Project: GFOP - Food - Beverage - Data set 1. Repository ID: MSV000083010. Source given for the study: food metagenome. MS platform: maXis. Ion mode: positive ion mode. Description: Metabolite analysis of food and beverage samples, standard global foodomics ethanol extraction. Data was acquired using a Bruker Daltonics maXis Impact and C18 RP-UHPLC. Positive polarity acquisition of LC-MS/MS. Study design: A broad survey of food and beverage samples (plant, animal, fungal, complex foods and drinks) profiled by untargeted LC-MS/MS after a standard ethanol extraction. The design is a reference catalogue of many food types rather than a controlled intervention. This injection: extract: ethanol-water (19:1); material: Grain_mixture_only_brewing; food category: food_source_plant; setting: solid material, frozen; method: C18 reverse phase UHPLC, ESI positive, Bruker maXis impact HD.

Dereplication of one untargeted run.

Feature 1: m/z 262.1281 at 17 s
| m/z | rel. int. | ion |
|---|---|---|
| 87.0435 | 33 | C4H7O2+ |
| 98.0603 | 67 | C5H8NO+ |
| 118.0857 | 42 | C5H12NO2+ |
| 128.0700 | 69 | C6H10NO2+ |
| 146.0922 | 37 |  |
| 154.0858 | 29 | C8H12NO2+ |
| 198.1125 | 59 | C10H16NO3+ (loss of CH2O2 + H2O) |
| 214.1065 | 78 | C10H16NO4+ (loss of CH4O2) |
| 216.1213 | 100 | C10H18NO4+ (loss of CH2O2) |
| 230.1012 | 39 | C10H16NO5+ (loss of CH4O) |
| 242.1034 | 53 |  |
| 242.1376 | 29 |  |
| 244.1174 | 36 | C11H18NO5+ (loss of H2O) |
| 248.1108 | 57 | C10H18NO6+ (loss of CH2) |
Identity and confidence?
Ion formula C11H20NO6+; adduct and structure open.

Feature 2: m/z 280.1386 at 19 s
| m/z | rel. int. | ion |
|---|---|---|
| 84.0809 | 11 | C5H10N+ |
| 128.0703 | 12 | C6H10NO2+ |
| 130.0856 | 13 | C6H12NO2+ |
| 154.0859 | 10 | C8H12NO2+ |
| 161.0677 | 16 |  |
| 196.0963 | 9 | C10H14NO3+ (loss of CH8O4) |
| 198.1123 | 31 | C10H16NO3+ (loss of CH6O4) |
| 214.1065 | 15 | C10H16NO4+ (loss of CH6O3) |
| 216.1226 | 100 | C10H18NO4+ (loss of CH2O2 + H2O) |
| 217.1259 | 10 |  |
| 242.1016 | 16 |  |
| 244.1176 | 37 | C11H18NO5+ (loss of 2 H2O) |
| 260.1128 | 12 |  |
| 262.1279 | 27 | C11H20NO6+ (loss of H2O) |
Identity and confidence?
Likely formula C11H21NO7 ([M+H]+, ion C11H22NO7+). Likely class: Carboxylic acids and derivatives.
Structure candidates for C11H21NO7 [M+H]+, most likely first: CC(C)C(NCC(=O)C(O)C(O)C(O)CO)C(=O)O: 0.22 | N-(1-Deoxy-1-fructosyl)valine, CC(C)C(NCC1(O)OC(CO)C(O)C1O)C(=O)O: 0.20 | N-(1-deoxy-fructopyranos-1-yl)-valine betaine, CC(C)C(NCC1(O)OCC(O)C(O)C1O)C(=O)O: 0.19 | CC(C)C(NC(C=O)C(O)C(O)C(O)CO)C(=O)O: 0.08 | other: 0.31

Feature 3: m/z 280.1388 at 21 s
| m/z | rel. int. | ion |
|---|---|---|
| 84.0809 | 11 | C5H10N+ |
| 114.0910 | 9 | C6H12NO+ |
| 128.0696 | 8 | C6H10NO2+ |
| 130.0856 | 15 | C6H12NO2+ |
| 143.0573 | 10 |  |
| 154.0855 | 10 | C8H12NO2+ |
| 161.0679 | 16 |  |
| 198.1119 | 32 | C10H16NO3+ (loss of CH6O4) |
| 214.1073 | 12 | C10H16NO4+ (loss of CH6O3) |
| 216.1227 | 100 | C10H18NO4+ (loss of CH2O2 + H2O) |
| 217.1261 | 9 |  |
| 242.1007 | 9 |  |
| 244.1174 | 36 | C11H18NO5+ (loss of 2 H2O) |
| 262.1281 | 24 | C11H20NO6+ (loss of H2O) |
Which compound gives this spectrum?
Likely formula C11H21NO7 ([M+H]+, ion C11H22NO7+). Likely class: Carboxylic acids and derivatives.
Structure candidates for C11H21NO7 [M+H]+, most likely first: CC(C)C(NCC(=O)C(O)C(O)C(O)CO)C(=O)O: 0.22 | N-(1-Deoxy-1-fructosyl)valine, CC(C)C(NCC1(O)OC(CO)C(O)C1O)C(=O)O: 0.20 | N-(1-deoxy-fructopyranos-1-yl)-valine betaine, CC(C)C(NCC1(O)OCC(O)C(O)C1O)C(=O)O: 0.19 | CC(C)C(NC(C=O)C(O)C(O)C(O)CO)C(=O)O: 0.08 | other: 0.31

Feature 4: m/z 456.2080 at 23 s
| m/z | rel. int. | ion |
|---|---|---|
| 127.0385 | 6 | C6H7O3+ |
| 132.1012 | 11 | C6H14NO2+ |
| 144.1010 | 9 | C7H14NO2+ |
| 210.1121 | 11 | C11H16NO3+ |
| 212.1276 | 10 | C11H18NO3+ |
| 230.1381 | 46 | C11H20NO4+ |
| 231.1418 | 6 |  |
| 248.1487 | 9 | C11H22NO5+ |
| 258.1331 | 57 | C12H20NO5+ |
| 259.1367 | 8 |  |
| 276.1439 | 100 | C12H22NO6+ |
| 277.1473 | 15 |  |
| 392.1917 | 6 | C17H30NO9+ (loss of CH2O2 + H2O) |
| 438.1971 | 10 | C18H32NO11+ (loss of H2O) |
What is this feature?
Likely formula C18H33NO12 ([M+H]+, ion C18H34NO12+).
Structure candidates for C18H33NO12 [M+H]+, most likely first: CC(C)CC(NCC1(O)OCC(O)C(OC2OC(CO)C(O)C(O)C2O)C1O)C(=O)O: 0.23 | CC(C)CC(NCC1(O)OC(CO)C(OC2OC(CO)C(O)C(O)C2O)C1O)C(=O)O: 0.13 | other: 0.64

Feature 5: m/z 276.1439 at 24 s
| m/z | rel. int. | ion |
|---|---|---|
| 86.0963 | 10 | C5H12N+ |
| 87.0317 | 13 |  |
| 88.0393 | 9 | C3H6NO2+ |
| 97.0285 | 9 | C5H5O2+ |
| 112.0391 | 14 | C5H6NO2+ |
| 127.0385 | 8 | C6H7O3+ |
| 128.1063 | 16 | C7H14NO+ |
| 143.0573 | 13 |  |
| 161.0678 | 27 |  |
| 212.1279 | 37 | C11H18NO3+ (loss of CH2O2 + H2O) |
| 230.1382 | 100 | C11H20NO4+ (loss of CH2O2) |
| 231.1415 | 11 |  |
| 258.1330 | 26 | C12H20NO5+ (loss of H2O) |
| 276.1439 | 8 | C12H22NO6+ (precursor) |
What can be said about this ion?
Ion formula C12H22NO6+; adduct and structure open. Likely class: Carboxylic acids and derivatives.

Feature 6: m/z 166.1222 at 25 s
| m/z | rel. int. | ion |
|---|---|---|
| 77.0387 | 8 | C6H5+ (loss of C4H11NO) |
| 91.0544 | 20 | C7H7+ (loss of C3H9NO) |
| 93.0698 | 14 | C7H9+ (loss of C3H7NO) |
| 95.0489 | 13 | C6H7O+ (loss of C4H9N) |
| 103.0539 | 48 | C8H7+ (loss of C2H9NO) |
| 104.0568 | 4 |  |
| 105.0445 | 27 |  |
| 106.0471 | 2 |  |
| 121.0641 | 100 | C8H9O+ (loss of C2H7N) |
| 122.0674 | 9 |  |
Annotation?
Ion formula C10H16NO+; adduct and structure open.

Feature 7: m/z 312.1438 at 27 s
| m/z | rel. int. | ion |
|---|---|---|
| 120.0802 | 27 | C8H10N+ |
| 121.0640 | 100 | C8H9O+ |
| 158.0819 | 12 | C7H12NO3+ |
| 164.1060 | 13 | C10H14NO+ |
| 165.0558 | 9 |  |
| 167.0696 | 40 | C9H11O3+ |
| 176.0917 | 41 | C7H14NO4+ |
| 194.1166 | 9 | C11H16NO2+ |
| 198.1107 | 14 | C10H16NO3+ |
| 220.0962 | 15 | C12H14NO3+ (loss of C3H8O3) |
| 276.1220 | 10 | C15H18NO4+ (loss of 2 H2O) |
| 294.1331 | 60 | C15H20NO5+ (loss of H2O) |
| 296.1484 | 54 |  |
| 312.1440 | 20 | C15H22NO6+ (precursor) |
Annotation?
Ion formula C15H22NO6+; adduct and structure open.

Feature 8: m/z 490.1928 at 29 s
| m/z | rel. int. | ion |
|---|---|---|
| 120.0804 | 16 | C8H10N+ |
| 127.0381 | 8 | C6H7O3+ |
| 132.0797 | 13 | C9H10N+ |
| 166.0860 | 17 | C9H12NO2+ |
| 178.0854 | 11 | C10H12NO2+ |
| 198.0904 | 8 | C13H12NO+ |
| 244.0968 | 29 | C14H14NO3+ |
| 246.1129 | 13 | C14H16NO3+ |
| 264.1223 | 45 | C14H18NO4+ |
| 292.1176 | 86 | C15H18NO5+ |
| 293.1212 | 14 |  |
| 310.1279 | 100 | C15H20NO6+ |
| 311.1319 | 21 |  |
| 472.1818 | 12 | C21H30NO11+ (loss of H2O) |
What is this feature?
Likely formula C21H31NO12 ([M+H]+, ion C21H32NO12+).
Structure candidates for C21H31NO12 [M+H]+, most likely first: O=C(O)C(Cc1ccccc1)NCC1(O)OCC(O)C(OC2OC(CO)C(O)C(O)C2O)C1O: 0.24 | O=C(O)C(Cc1ccccc1)NCC1(O)OC(CO)C(OC2OC(CO)C(O)C(O)C2O)C1O (in silico): 0.06 | other: 0.70

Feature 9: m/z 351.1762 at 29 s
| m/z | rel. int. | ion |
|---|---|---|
| 86.0958 | 15 | C5H12N+ |
| 154.0489 | 17 | C7H8NO3+ |
| 164.1070 | 58 | C10H14NO+ |
| 165.1094 | 9 |  |
| 189.1214 | 10 | C8H17N2O3+ |
| 196.1320 | 11 | C11H18NO2+ |
| 202.0724 | 12 |  |
| 212.1269 | 40 | C11H18NO3+ |
| 230.1386 | 75 | C11H20NO4+ |
| 231.1419 | 12 |  |
| 267.1330 | 100 | C13H19N2O4+ (loss of CH8O4) |
| 268.1361 | 13 |  |
| 297.1429 | 17 | C14H21N2O5+ (loss of 3 H2O) |
| 315.1554 | 29 | C14H23N2O6+ (loss of 2 H2O) |
What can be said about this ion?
Likely formula C14H26N2O8 ([M+H]+, ion C14H27N2O8+). Likely class: Carboxylic acids and derivatives.
Structure candidates for C14H26N2O8 [M+H]+, most likely first: CC(C)CC(NCC(=O)C(O)C(O)C(O)CO)C(=O)NCC(=O)O (in silico): 0.10 | CCC(C)C(NCC(=O)C(O)C(O)C(O)CO)C(=O)NCC(=O)O (in silico): 0.04 | other: 0.86

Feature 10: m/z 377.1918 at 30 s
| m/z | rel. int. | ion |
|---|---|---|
| 116.0706 | 5 | C5H10NO2+ |
| 150.0907 | 14 | C9H12NO+ |
| 180.1018 | 6 | C10H14NO2+ |
| 182.1165 | 5 | C10H16NO2+ |
| 198.1121 | 21 | C10H16NO3+ |
| 199.1160 | 5 |  |
| 216.1228 | 100 | C10H18NO4+ |
| 217.1260 | 10 |  |
| 234.1340 | 5 | C10H20NO5+ |
| 293.1492 | 24 | C15H21N2O4+ (loss of CH8O4) |
| 295.1648 | 9 | C15H23N2O4+ (loss of CH6O4) |
| 341.1711 | 24 | C16H25N2O6+ (loss of 2 H2O) |
| 343.1831 | 5 |  |
| 359.1804 | 7 | C16H27N2O7+ (loss of H2O) |
Which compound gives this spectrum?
Likely formula C16H28N2O8 ([M+H]+, ion C16H29N2O8+). Likely class: Carboxylic acids and derivatives.
Structure candidates for C16H28N2O8 [M+H]+, most likely first: CC(C)C(NCC(=O)C(O)C(O)C(O)CO)C(=O)N1CCCC1C(=O)O (in silico): 0.14 | other: 0.86

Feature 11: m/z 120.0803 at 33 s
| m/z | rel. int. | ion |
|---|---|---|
| 77.0385 | 25 | C6H5+ (loss of C2H5N) |
| 91.0536 | 50 | C7H7+ (loss of CH3N) |
| 92.0584 | 10 |  |
| 95.0500 | 37 |  |
| 96.0523 | 12 |  |
| 102.0453 | 12 |  |
| 103.0539 | 100 | C8H7+ (loss of NH3) |
| 104.0561 | 7 |  |
| 105.0443 | 90 |  |
| 118.0668 | 6 |  |
| 120.0802 | 26 | C8H10N+ (precursor) |
Best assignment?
Ion formula C8H10N+; adduct and structure open.

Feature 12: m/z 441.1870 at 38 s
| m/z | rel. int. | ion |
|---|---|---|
| 114.0537 | 7 | C5H8NO2+ |
| 116.0692 | 14 | C5H10NO2+ |
| 136.0745 | 23 | C8H10NO+ |
| 214.0851 | 6 | C13H12NO2+ |
| 262.1084 | 13 |  |
| 279.1327 | 15 | C14H19N2O4+ |
| 280.1169 | 100 | C14H18NO5+ |
| 281.1187 | 25 |  |
| 357.1442 | 31 | C19H21N2O5+ (loss of CH8O4) |
| 358.1470 | 7 |  |
| 405.1654 | 50 | C20H25N2O7+ (loss of 2 H2O) |
| 406.1696 | 14 |  |
| 423.1763 | 13 | C20H27N2O8+ (loss of H2O) |
| 439.2091 | 9 |  |
What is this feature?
Likely formula C20H28N2O9 ([M+H]+, ion C20H29N2O9+). Likely class: Carboxylic acids and derivatives.
Structure candidates for C20H28N2O9 [M+H]+, most likely first: O=C(CNC(Cc1ccc(O)cc1)C(=O)N1CCCC1C(=O)O)C(O)C(O)C(O)CO (in silico): 0.07 | O=C(O)C1CCCN1C(=O)C(Cc1ccc(O)cc1)NCC1(O)OC(CO)C(O)C1O (in silico): 0.06 | other: 0.87
